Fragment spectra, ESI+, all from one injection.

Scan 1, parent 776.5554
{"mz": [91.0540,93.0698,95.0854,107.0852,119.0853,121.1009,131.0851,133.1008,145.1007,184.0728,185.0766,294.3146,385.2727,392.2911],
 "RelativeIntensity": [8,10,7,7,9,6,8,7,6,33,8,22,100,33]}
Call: Composition C45H79NO7P+; not identified further. Confidence 1.00. Retention 2855 s.
Peaks: m/z 91.0540 C7H7+ | m/z 93.0698 C7H9+ | m/z 95.0854 C7H11+ | m/z 107.0852 C8H11+ | m/z 119.0853 C9H11+ | m/z 121.1009 C9H13+ | m/z 131.0851 C10H11+ | m/z 133.1008 C10H13+ | m/z 145.1007 C11H13+ | m/z 184.0728 C5H15NO4P+ | m/z 294.3146 C20H40N+ | m/z 392.2911 C20H43NO4P+

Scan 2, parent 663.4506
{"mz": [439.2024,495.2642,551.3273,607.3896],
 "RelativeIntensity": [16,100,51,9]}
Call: [M+H]+, C42H63O4P, CC(C)(C)c1ccc(OP(=O)(Oc2ccc(C(C)(C)C)cc2C(C)(C)C)Oc2ccc(C(C)(C)C)cc2C(C)(C)C)c(C(C)(C)C)c1, Tris(2,4-di-tert-butylphenyl)phosphate [level 2]. Retention 2869 s.
Peaks: m/z 439.2024 C26H32O4P+ | m/z 495.2642 C30H40O4P+ | m/z 551.3273 C34H48O4P+ | m/z 607.3896 C38H56O4P+ loss of C4H8

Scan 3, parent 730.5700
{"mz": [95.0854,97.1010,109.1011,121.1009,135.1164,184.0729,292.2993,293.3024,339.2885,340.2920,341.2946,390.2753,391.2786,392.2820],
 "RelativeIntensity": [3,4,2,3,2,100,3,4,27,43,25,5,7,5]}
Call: The ion is best explained as C41H81NO7P+. Retention 2919 s.
Peaks: m/z 184.0729 C5H15NO4P+ | m/z 339.2885 C21H39O3+ | m/z 390.2753 C20H41NO4P+

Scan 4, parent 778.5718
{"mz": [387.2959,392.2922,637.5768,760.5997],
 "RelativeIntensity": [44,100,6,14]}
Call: Composition C45H81NO7P+; not identified further. Likely class: Glycerophospholipids. Confidence 0.97. Retention 2974 s.

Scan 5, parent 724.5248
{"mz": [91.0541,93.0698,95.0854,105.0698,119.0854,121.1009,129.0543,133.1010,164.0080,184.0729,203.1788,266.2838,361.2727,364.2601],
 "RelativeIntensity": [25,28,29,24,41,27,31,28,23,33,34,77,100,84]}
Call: Composition C41H75NO7P+; not identified further. Likely class: Glycerophospholipids. Confidence 1.00. Retention 2980 s.
Peaks: m/z 91.0541 C7H7+ | m/z 93.0698 C7H9+ | m/z 95.0854 C7H11+ | m/z 105.0698 C8H9+ | m/z 119.0854 C9H11+ | m/z 121.1009 C9H13+ | m/z 129.0543 C6H9O3+ | m/z 133.1010 C10H13+ | m/z 184.0729 C5H15NO4P+ | m/z 203.1788 C15H23+ | m/z 266.2838 C18H36N+ | m/z 361.2727 C23H37O3+ | m/z 364.2601 C18H39NO4P+

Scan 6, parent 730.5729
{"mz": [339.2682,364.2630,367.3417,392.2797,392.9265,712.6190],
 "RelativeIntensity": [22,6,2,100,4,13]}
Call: Composition C41H81NO7P+; not identified further. Likely class: Glycerophospholipids. Confidence 0.96. Retention 3212 s.
Peaks: m/z 339.2682 C24H35O+ | m/z 364.2630 C25H34NO+ | m/z 392.2797 C23H38NO4+

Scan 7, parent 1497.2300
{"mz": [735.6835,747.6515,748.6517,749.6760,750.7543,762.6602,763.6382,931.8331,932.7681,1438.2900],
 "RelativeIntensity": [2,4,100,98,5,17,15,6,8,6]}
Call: Not annotated. Retention 3223 s.

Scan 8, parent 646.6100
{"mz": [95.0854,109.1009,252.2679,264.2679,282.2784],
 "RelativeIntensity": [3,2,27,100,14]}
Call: [M+H]+ of Cer 18:1;O2/24:2, C42H79NO3 (rule-based lipid annotation). Retention 3351 s.
Peaks: m/z 252.2679 C17H34N+ | m/z 264.2679 C18H34N+ | m/z 282.2784 C18H36NO+

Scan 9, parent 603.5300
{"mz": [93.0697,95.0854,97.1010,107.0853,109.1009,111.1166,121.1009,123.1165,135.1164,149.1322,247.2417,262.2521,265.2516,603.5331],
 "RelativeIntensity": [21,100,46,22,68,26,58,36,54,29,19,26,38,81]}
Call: C39H71O4+; most likely C39H72O5 as [M+H-H2O]+. No structure assigned. Likely class: Glycerolipids. Confidence 0.95. Retention 3354 s.
Peaks: m/z 93.0697 C7H9+ | m/z 95.0854 C7H11+ | m/z 97.1010 C7H13+ | m/z 107.0853 C8H11+ | m/z 109.1009 C8H13+ | m/z 111.1166 C8H15+ | m/z 121.1009 C9H13+ | m/z 123.1165 C9H15+ | m/z 135.1164 C10H15+ | m/z 149.1322 C11H17+ | m/z 247.2417 C18H31+ | m/z 265.2516 C18H33O+ | m/z 603.5331 precursor

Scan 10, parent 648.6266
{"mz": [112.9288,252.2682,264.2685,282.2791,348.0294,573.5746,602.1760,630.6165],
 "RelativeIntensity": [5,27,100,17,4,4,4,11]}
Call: Level 3: Cer 18:1;O2/24:1 | C42H81NO3 | [M+H]+. Retention 3416 s.
Peaks: m/z 252.2682 C17H34N+ | m/z 264.2685 C18H34N+ | m/z 282.2791 C18H36NO+ | m/z 630.6165 C42H80NO2+ loss of H2O

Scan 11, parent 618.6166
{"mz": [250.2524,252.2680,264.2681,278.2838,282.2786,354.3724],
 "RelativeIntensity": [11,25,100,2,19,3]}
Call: Cer 18:1;O2/23:0, C41H81NO3, [M+H-H2O]+; ceramide by its class-specific fragments. Retention 3564 s.
Peaks: m/z 250.2524 C17H32N+ | m/z 252.2680 C17H34N+ | m/z 264.2681 C18H34N+ | m/z 282.2786 C18H36NO+

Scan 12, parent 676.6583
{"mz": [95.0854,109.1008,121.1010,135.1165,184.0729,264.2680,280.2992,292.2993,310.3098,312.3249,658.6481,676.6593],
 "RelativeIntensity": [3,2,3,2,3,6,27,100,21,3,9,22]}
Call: C44H86NO3+; most likely C44H85NO3 as [M+H]+. No structure assigned. Likely class: Sphingolipids. Confidence 0.99. Retention 3596 s.
Peaks: m/z 264.2680 C18H34N+ | m/z 280.2992 C19H38N+ | m/z 292.2993 C20H38N+ | m/z 310.3098 C20H40NO+ | m/z 658.6481 C44H84NO2+ loss of H2O | m/z 676.6593 precursor

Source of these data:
Organism or sample type: Homo sapiens
Acquired on: LTQ Orbitrap Velos
Preparation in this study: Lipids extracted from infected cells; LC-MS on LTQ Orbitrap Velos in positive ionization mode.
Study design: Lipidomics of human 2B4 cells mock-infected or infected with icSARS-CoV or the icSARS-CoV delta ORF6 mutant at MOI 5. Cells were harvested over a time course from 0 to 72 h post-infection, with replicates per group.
Time: 72 h post-infection
Method: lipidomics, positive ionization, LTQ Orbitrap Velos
Strain: 2B4
Treatment: icSARS-CoV infection
Dose: MOI 5
Material: cells
Project: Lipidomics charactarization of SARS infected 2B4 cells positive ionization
